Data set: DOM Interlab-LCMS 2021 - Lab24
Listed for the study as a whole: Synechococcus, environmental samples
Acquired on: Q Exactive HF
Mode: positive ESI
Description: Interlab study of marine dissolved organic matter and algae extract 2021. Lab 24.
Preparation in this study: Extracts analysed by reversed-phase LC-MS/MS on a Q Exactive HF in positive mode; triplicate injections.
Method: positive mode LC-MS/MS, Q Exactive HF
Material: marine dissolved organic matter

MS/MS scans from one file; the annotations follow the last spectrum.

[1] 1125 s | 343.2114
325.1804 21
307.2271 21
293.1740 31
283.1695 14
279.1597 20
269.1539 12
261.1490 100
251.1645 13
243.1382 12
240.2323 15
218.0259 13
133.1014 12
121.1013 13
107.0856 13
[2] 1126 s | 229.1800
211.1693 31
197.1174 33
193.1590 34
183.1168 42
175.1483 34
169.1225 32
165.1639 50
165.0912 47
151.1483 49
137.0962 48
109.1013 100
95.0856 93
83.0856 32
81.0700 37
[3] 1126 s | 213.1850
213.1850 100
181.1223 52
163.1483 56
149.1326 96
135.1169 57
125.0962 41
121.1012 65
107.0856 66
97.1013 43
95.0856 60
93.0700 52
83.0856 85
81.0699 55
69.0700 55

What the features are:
1 (343.2114): Likely formula C18H30O6 ([M+H]+, ion C18H31O6+).
Peak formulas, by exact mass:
293.1740 C17H25O4+ loss of CH6O2
279.1597 C16H23O4+ loss of C2H8O2
261.1490 C16H21O3+ loss of C2H10O3
251.1645 C15H23O3+ loss of C3H8O3
243.1382 C16H19O2+
133.1014 C10H13+
121.1013 C9H13+
107.0856 C8H11+
2 (229.1800): Likely formula C13H24O3 ([M+H]+, ion C13H25O3+).
Peak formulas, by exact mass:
211.1693 C13H23O2+ loss of H2O
193.1590 C13H21O+ loss of 2 H2O
175.1483 C13H19+ loss of 3 H2O
169.1225 C10H17O2+ loss of C3H8O
165.1639 C12H21+ loss of CH2O2 + H2O
151.1483 C11H19+ loss of C2H6O3
109.1013 C8H13+
95.0856 C7H11+
83.0856 C6H11+
81.0700 C6H9+
3 (213.1850): Composition C13H25O2+; not identified further. Confidence 1.00.
Peak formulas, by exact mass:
213.1850 C13H25O2+ precursor
163.1483 C12H19+ loss of CH6O2
149.1326 C11H17+ loss of C2H8O2
135.1169 C10H15+ loss of C3H10O2
125.0962 C8H13O+ loss of C5H12O
107.0856 C8H11+
97.1013 C7H13+
95.0856 C7H11+
93.0700 C7H9+
83.0856 C6H11+
81.0699 C6H9+
69.0700 C5H9+
